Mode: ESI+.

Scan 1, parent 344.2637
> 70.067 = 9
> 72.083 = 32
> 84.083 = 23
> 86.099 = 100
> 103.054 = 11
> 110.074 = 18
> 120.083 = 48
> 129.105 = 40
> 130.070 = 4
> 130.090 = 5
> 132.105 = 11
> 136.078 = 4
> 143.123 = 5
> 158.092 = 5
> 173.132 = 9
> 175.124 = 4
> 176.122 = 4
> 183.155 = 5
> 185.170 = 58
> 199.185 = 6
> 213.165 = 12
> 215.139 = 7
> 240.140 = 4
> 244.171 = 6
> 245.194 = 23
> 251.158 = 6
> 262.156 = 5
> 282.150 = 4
Unassigned. It comes off at 3.3 min.

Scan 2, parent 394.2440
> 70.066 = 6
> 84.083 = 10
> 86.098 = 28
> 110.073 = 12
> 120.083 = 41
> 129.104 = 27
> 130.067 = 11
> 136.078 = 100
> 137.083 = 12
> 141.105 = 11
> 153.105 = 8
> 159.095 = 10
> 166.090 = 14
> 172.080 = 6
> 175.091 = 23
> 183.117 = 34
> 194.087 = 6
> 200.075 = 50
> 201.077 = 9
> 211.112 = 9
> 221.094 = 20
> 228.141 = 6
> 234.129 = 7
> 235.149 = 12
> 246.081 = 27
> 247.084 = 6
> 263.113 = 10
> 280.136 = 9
Unassigned. It comes off at 3.2 min.

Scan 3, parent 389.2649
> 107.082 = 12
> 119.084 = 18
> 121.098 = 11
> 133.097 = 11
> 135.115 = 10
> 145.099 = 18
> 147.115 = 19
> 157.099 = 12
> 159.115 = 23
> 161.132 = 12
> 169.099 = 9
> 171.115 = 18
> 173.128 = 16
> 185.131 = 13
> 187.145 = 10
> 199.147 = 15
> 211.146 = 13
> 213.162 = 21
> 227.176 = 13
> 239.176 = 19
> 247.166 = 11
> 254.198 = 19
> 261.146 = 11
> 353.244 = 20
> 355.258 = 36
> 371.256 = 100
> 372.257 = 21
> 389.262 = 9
Ion formula C24H37O4+; adduct and structure open. Likely class: Steroids and steroid derivatives. It comes off at 4.6 min.
Peak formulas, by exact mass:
119.084 C9H11+
135.115 C10H15+
145.099 C11H13+
147.115 C11H15+
157.099 C12H13+
159.115 C12H15+
161.132 C12H17+
169.099 C13H13+
171.115 C13H15+
185.131 C14H17+
187.145 C14H19+
199.147 C15H19+
211.146 C16H19+
213.162 C16H21+
227.176 C17H23+
239.176 C18H23+
247.166 C16H23O2+
261.146 C16H21O3+
353.244 C24H33O2+ loss of 2 H2O
371.256 C24H35O3+ loss of H2O
389.262 precursor

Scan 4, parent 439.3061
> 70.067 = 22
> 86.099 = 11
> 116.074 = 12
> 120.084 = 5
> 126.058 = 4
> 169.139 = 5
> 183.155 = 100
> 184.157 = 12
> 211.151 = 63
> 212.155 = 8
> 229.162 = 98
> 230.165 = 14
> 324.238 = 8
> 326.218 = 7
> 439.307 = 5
No annotation. It comes off at 3.4 min.

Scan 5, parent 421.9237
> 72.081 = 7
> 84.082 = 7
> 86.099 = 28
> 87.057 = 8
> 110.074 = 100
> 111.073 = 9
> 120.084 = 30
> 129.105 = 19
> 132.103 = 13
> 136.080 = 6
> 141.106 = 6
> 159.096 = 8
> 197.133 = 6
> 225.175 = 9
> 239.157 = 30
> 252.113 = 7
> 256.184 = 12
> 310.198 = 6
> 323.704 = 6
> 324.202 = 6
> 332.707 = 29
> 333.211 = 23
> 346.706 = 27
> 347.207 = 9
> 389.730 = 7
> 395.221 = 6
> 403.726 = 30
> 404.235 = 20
Unknown. It comes off at 3.4 min.

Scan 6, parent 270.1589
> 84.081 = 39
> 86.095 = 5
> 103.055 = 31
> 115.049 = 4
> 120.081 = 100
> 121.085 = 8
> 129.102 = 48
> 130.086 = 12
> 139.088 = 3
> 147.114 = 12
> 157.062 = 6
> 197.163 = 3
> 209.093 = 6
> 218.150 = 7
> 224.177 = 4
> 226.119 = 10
Not annotated. It comes off at 1.9 min.

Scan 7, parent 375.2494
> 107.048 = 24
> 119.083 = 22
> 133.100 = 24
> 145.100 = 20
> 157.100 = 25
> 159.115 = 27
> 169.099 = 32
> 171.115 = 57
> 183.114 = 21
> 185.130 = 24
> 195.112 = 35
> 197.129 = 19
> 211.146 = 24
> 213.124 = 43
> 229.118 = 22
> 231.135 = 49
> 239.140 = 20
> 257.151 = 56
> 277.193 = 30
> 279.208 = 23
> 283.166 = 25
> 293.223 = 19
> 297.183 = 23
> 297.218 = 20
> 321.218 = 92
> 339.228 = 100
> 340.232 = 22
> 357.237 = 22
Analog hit: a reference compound | CC(C=CC(=O)O)C1CCC2C3C(O)C(O)C4CC(O)CCC4(C)C3CCC12C | [M+H-H2O]+ | delta -14.0157 | -CH2. That gives C23H35O4+. The scaffold is a hypothesis. It comes off at 4.5 min.
Peak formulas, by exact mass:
119.083 C9H11+
133.100 C10H13+
145.100 C11H13+
157.100 C12H13+
159.115 C12H15+
169.099 C13H13+
171.115 C13H15+
183.114 C14H15+
185.130 C14H17+
197.129 C15H17+
211.146 C16H19+
213.124 C15H17O+
229.118 C15H17O2+
231.135 C15H19O2+
257.151 C17H21O2+
277.193 C21H25+ loss of C2H10O4
279.208 C21H27+ loss of C2H8O4
293.223 C22H29+ loss of CH6O4
297.183 C20H25O2+ loss of C3H10O2
297.218 C21H29O+ loss of C2H6O3
321.218 C23H29O+ loss of 3 H2O
339.228 C23H31O2+ loss of 2 H2O
357.237 C23H33O3+ loss of H2O

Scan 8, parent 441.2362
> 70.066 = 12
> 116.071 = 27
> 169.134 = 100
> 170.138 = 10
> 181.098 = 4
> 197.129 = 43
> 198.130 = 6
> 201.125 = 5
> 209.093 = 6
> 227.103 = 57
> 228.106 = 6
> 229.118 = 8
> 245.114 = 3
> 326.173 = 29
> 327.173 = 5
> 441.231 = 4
Likely formula C20H32N4O7 ([M+H]+, ion C20H33N4O7+). Likely class: Polypeptides. It comes off at 1.2 min.
Peak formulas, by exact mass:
70.066 C4H8N+
116.071 C5H10NO2+
169.134 C9H17N2O+
201.125 C14H17O+
441.231 precursor
Ranked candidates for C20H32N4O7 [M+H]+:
CC(C)C(NC(=O)C1CCCN1)C(=O)NC(CCC(=O)O)C(=O)N1CCCC1C(=O)O (in silico) (0.22)
none of these (0.78)

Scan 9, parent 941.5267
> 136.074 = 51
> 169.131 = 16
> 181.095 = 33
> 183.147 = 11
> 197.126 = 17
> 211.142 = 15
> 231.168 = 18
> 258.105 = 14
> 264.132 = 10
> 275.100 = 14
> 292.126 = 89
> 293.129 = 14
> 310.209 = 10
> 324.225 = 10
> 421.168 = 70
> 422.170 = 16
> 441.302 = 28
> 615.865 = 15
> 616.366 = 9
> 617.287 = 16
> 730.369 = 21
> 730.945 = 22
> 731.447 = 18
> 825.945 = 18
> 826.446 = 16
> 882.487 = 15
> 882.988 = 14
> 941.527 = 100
No confident match or formula. It comes off at 4.4 min.

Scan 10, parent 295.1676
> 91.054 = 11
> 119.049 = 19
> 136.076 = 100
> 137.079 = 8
[M+H]+ of C15H22N2O4: H-Tyr-Leu-OH, CC(C)CC(NC(=O)C(N)Cc1ccc(O)cc1)C(=O)O, or an isomer much like it. Likely class: Carboxylic acids and derivatives. It comes off at 2.2 min.
Peak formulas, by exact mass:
91.054 C7H7+
119.049 C8H7O+
136.076 C8H10NO+
Ranked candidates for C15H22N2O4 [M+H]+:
H-Tyr-Leu-OH, CC(C)CC(NC(=O)C(N)Cc1ccc(O)cc1)C(=O)O (0.41)
H-Tyr-Ile-OH, CCC(C)C(NC(=O)C(N)Cc1ccc(O)cc1)C(=O)O (0.09)
none of these (0.50)

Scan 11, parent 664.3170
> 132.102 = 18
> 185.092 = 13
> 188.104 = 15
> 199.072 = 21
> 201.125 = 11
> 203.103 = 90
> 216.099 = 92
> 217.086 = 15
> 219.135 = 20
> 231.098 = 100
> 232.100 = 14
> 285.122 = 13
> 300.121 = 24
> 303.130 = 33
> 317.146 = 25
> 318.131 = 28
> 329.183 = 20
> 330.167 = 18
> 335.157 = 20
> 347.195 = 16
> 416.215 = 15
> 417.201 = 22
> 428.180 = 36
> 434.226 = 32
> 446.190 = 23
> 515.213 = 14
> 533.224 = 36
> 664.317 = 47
Likely formula C26H45N7O13 ([M+H]+, ion C26H46N7O13+). Likely class: Carboxylic acids and derivatives. It comes off at 1.2 min.
Peak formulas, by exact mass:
132.102 C6H14NO2+
185.092 C8H13N2O3+
201.125 C14H17O+
417.201 C15H33N2O11+
664.317 precursor
Ranked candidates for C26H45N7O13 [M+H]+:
CC(C)CC(NC(=O)C(CO)NC(=O)C(CCC(N)=O)NC(=O)C(CO)NC(=O)C(CCC(=O)O)NC(=O)C(N)C(C)O)C(=O)O (in silico) (0.13)
none of these (0.87)

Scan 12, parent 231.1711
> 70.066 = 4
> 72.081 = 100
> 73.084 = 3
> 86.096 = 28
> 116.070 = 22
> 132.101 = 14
Likely formula C11H22N2O3 ([M+H]+, ion C11H23N2O3+). Likely class: Carboxylic acids and derivatives. It comes off at 1.2 min.
Peak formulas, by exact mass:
72.081 C4H10N+
86.096 C5H12N+
116.070 C5H10NO2+
132.101 C6H14NO2+ loss of C5H9NO

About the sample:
Species: Mus musculus
Mass spectrometer: impact
Method: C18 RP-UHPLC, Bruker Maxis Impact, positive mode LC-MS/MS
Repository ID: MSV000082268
